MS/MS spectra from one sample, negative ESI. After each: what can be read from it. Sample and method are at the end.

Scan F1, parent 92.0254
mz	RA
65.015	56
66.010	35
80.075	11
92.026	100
C4H2N3-; most likely C4H3N3 as [M-H]-. No structure assigned. Estimated probability 0.90. Retention time: 383 s. Collision energy 40.
Peak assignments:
- 65.015 C3HN2- loss of HCN
- 92.026 C4H2N3- precursor

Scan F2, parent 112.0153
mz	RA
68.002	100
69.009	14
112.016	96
C3H2N3O2-; most likely C3H3N3O2 as [M-H]-. No structure assigned. Estimated probability 0.98. Retention time: 387 s. Collision energy 40.
Peak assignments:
- 68.002 C2N2O-•
- 69.009 C2HN2O- loss of HNCO
- 112.016 C3H2N3O2- precursor

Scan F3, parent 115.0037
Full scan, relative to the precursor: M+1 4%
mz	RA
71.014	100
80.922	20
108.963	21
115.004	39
C4H3O4-; most likely C4H4O4 as [M-H]-. No structure assigned. Estimated probability 0.96. Retention time: 387 s. Collision energy 10.
Ranked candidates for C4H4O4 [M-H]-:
- Fumaric acid, O=C(O)C=CC(=O)O: 0.32
- 3-hydroxy-4-oxobut-2-enoic acid, O=CC(O)=CC(=O)O: 0.05
- 2-methyl-3-oxooxirane-2-carboxylic acid, CC1(C(=O)O)OC1=O: 0.05
- none of these: 0.58
Peak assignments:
- 71.014 C3H3O2- loss of CO2
- 115.004 C4H3O4- precursor

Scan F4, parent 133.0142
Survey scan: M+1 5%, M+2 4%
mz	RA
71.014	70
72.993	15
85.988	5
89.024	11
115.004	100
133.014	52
Ion formula C4H5O5-; adduct and structure open. Class: Hydroxy acids and derivatives. Estimated probability 1.00. Retention time: 388 s. Collision energy 40.
Peak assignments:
- 71.014 C3H3O2- loss of CH2O3
- 72.993 C2HO3- loss of C2H4O2
- 89.024 C3H5O3- loss of CO2
- 115.004 C4H3O4- loss of H2O
- 133.014 C4H5O5- precursor

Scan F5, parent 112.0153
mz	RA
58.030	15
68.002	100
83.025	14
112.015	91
C3H2N3O2-; most likely C3H3N3O2 as [M-H]-. No structure assigned. Estimated probability 0.97. Retention time: 393 s. Collision energy 40.
Peak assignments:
- 68.002 C2N2O-•
- 112.015 C3H2N3O2- precursor

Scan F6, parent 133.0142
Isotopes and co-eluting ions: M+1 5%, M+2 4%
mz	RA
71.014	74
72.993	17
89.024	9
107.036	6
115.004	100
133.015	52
Ion formula C4H5O5-; adduct and structure open. Class: Hydroxy acids and derivatives. Estimated probability 1.00. Retention time: 393 s. Collision energy 40.
Peak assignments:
- 71.014 C3H3O2- loss of CH2O3
- 72.993 C2HO3- loss of C2H4O2
- 89.024 C3H5O3- loss of CO2
- 115.004 C4H3O4- loss of H2O
- 133.015 C4H5O5- precursor

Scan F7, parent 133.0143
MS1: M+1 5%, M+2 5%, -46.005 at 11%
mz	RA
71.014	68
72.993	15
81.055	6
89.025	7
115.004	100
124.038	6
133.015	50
Ion formula C4H5O5-; adduct and structure open. Class: Hydroxy acids and derivatives. Estimated probability 1.00. Retention time: 398 s. Collision energy 40.
Peak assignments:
- 71.014 C3H3O2- loss of CH2O3
- 72.993 C2HO3- loss of C2H4O2
- 89.025 C3H5O3- loss of CO2
- 115.004 C4H3O4- loss of H2O
- 133.015 C4H5O5- precursor

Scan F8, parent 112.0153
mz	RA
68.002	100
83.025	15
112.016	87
Ion formula C3H2N3O2-; adduct and structure open. Estimated probability 0.99. Retention time: 399 s. Collision energy 40.
Peak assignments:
- 68.002 C2N2O-•
- 112.016 C3H2N3O2- precursor

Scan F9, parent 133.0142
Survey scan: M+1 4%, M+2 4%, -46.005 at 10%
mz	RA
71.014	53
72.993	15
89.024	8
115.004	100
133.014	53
Ion formula C4H5O5-; adduct and structure open. Estimated probability 1.00. Retention time: 404 s. Collision energy 40.
Peak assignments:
- 71.014 C3H3O2- loss of CH2O3
- 72.993 C2HO3- loss of C2H4O2
- 89.024 C3H5O3- loss of CO2
- 115.004 C4H3O4- loss of H2O
- 133.014 C4H5O5- precursor

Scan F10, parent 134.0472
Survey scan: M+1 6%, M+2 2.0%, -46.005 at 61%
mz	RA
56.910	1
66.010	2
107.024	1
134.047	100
Ion formula C5H4N5-; adduct and structure open. Estimated probability 0.99. Retention time: 405 s. Collision energy 10.

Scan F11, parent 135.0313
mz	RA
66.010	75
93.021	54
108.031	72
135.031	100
Ion formula C5H3N4O-; adduct and structure open. Estimated probability 1.00. Retention time: 405 s. Collision energy 10.

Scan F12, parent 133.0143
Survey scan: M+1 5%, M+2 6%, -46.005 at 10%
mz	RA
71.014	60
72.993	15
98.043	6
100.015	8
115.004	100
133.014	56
Ion formula C4H5O5-; adduct and structure open. Estimated probability 1.00. Retention time: 409 s. Collision energy 40.
Peak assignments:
- 71.014 C3H3O2- loss of CH2O3
- 72.993 C2HO3- loss of C2H4O2
- 115.004 C4H3O4- loss of H2O
- 133.014 C4H5O5- precursor

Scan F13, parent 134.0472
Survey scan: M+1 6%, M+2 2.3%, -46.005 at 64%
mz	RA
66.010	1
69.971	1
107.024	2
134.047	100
Ion formula C5H4N5-; adduct and structure open. Estimated probability 1.00. Retention time: 410 s. Collision energy 10.

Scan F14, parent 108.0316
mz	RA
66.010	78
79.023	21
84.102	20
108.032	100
C3H2N5-; most likely C3H3N5 as [M-H]-. No structure assigned. Estimated probability 0.90. Retention time: 413 s. Collision energy 40.

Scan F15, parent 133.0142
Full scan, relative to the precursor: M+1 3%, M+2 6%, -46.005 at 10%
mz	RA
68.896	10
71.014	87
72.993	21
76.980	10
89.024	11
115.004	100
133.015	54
Ion formula C4H5O5-; adduct and structure open. Estimated probability 1.00. Retention time: 415 s. Collision energy 40.
Peak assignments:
- 71.014 C3H3O2- loss of CH2O3
- 72.993 C2HO3- loss of C2H4O2
- 89.024 C3H5O3- loss of CO2
- 115.004 C4H3O4- loss of H2O
- 133.015 C4H5O5- precursor

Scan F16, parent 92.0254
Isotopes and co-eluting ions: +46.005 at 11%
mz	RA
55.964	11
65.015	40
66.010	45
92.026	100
C4H2N3-; most likely C4H3N3 as [M-H]-. No structure assigned. Estimated probability 0.91. Retention time: 418 s. Collision energy 40.
Peak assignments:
- 65.015 C3HN2- loss of HCN
- 92.026 C4H2N3- precursor

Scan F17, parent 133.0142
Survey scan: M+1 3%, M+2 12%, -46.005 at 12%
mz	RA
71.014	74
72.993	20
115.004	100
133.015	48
Ion formula C4H5O5-; adduct and structure open. Class: Hydroxy acids and derivatives. Estimated probability 1.00. Retention time: 420 s. Collision energy 40.
Peak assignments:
- 71.014 C3H3O2- loss of CH2O3
- 72.993 C2HO3- loss of C2H4O2
- 115.004 C4H3O4- loss of H2O
- 133.015 C4H5O5- precursor

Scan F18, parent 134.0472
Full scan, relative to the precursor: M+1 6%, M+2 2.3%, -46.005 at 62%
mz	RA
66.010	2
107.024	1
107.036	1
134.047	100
Ion formula C5H4N5-; adduct and structure open. Estimated probability 1.00. Retention time: 421 s. Collision energy 10.
Peak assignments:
- 107.036 C4H3N4- loss of HCN
- 134.047 C5H4N5- precursor

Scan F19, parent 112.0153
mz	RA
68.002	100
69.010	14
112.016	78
C3H2N3O2-; most likely C3H3N3O2 as [M-H]-. No structure assigned. Estimated probability 0.98. Retention time: 424 s. Collision energy 40.
Peak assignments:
- 68.002 C2N2O-•
- 69.010 C2HN2O- loss of HNCO
- 112.016 C3H2N3O2- precursor

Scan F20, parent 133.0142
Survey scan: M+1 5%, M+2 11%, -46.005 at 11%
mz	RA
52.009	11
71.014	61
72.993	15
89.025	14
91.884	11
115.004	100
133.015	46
Ion formula C4H5O5-; adduct and structure open. Estimated probability 1.00. Retention time: 425 s. Collision energy 40.
Peak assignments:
- 71.014 C3H3O2- loss of CH2O3
- 72.993 C2HO3- loss of C2H4O2
- 89.025 C3H5O3- loss of CO2
- 115.004 C4H3O4- loss of H2O
- 133.015 C4H5O5- precursor

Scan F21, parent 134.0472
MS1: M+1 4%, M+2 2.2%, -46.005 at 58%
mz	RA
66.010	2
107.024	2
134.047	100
Ion formula C5H4N5-; adduct and structure open. Estimated probability 1.00. Retention time: 426 s. Collision energy 10.

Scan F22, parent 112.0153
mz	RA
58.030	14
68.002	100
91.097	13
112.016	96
C3H2N3O2-; most likely C3H3N3O2 as [M-H]-. No structure assigned. Estimated probability 0.97. Retention time: 429 s. Collision energy 40.
Peak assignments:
- 68.002 C2N2O-•
- 112.016 C3H2N3O2- precursor

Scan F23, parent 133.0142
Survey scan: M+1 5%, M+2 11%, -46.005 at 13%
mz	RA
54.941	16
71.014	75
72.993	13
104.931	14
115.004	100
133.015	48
Ion formula C4H5O5-; adduct and structure open. Estimated probability 1.00. Retention time: 431 s. Collision energy 40.
Peak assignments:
- 71.014 C3H3O2- loss of CH2O3
- 72.993 C2HO3- loss of C2H4O2
- 115.004 C4H3O4- loss of H2O
- 133.015 C4H5O5- precursor

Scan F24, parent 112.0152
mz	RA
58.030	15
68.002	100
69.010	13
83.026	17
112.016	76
C3H2N3O2-; most likely C3H3N3O2 as [M-H]-. No structure assigned. Estimated probability 0.98. Retention time: 435 s. Collision energy 40.
Peak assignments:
- 68.002 C2N2O-•
- 69.010 C2HN2O- loss of HNCO
- 112.016 C3H2N3O2- precursor

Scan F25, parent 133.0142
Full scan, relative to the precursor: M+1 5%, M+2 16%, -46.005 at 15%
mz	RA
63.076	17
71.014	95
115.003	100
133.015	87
Ion formula C4H5O5-; adduct and structure open. Estimated probability 1.00. Retention time: 436 s. Collision energy 40.
Peak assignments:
- 71.014 C3H3O2- loss of CH2O3
- 115.003 C4H3O4- loss of H2O
- 133.015 C4H5O5- precursor

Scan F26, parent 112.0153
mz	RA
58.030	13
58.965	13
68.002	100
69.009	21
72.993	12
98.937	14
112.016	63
C3H2N3O2-; most likely C3H3N3O2 as [M-H]-. No structure assigned. Estimated probability 0.96. Retention time: 440 s. Collision energy 40.
Peak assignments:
- 68.002 C2N2O-•
- 69.009 C2HN2O- loss of HNCO
- 112.016 C3H2N3O2- precursor

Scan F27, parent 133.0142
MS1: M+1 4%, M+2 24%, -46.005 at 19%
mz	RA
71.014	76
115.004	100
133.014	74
Ion formula C4H5O5-; adduct and structure open. Estimated probability 1.00. Retention time: 442 s. Collision energy 40.
Peak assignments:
- 71.014 C3H3O2- loss of CH2O3
- 115.004 C4H3O4- loss of H2O
- 133.014 C4H5O5- precursor

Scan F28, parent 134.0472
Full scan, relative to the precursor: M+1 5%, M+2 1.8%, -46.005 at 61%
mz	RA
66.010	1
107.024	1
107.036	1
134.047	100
Ion formula C5H4N5-; adduct and structure open. Estimated probability 1.00. Retention time: 443 s. Collision energy 10.
Peak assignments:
- 107.036 C4H3N4- loss of HCN
- 134.047 C5H4N5- precursor

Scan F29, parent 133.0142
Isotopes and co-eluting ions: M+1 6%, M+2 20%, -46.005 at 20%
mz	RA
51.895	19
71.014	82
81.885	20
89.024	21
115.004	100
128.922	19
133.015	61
Ion formula C4H5O5-; adduct and structure open. Estimated probability 1.00. Retention time: 447 s. Collision energy 40.
Peak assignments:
- 71.014 C3H3O2- loss of CH2O3
- 89.024 C3H5O3- loss of CO2
- 115.004 C4H3O4- loss of H2O
- 133.015 C4H5O5- precursor

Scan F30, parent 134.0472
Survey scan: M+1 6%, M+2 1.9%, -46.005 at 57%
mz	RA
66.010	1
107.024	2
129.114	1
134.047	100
Ion formula C5H4N5-; adduct and structure open. Estimated probability 0.99. Retention time: 448 s. Collision energy 10.

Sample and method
Mass spectrometer: Thermo Orbitrap Exploris 120
Run details: method: QC scan range m/z 70-160; run type: pooled QC; chromatography: HILIC; Atlantis Premier BEH Z-HILIC Column (2.1 × 100 mm, 1.7 μm); material: Colon
Title: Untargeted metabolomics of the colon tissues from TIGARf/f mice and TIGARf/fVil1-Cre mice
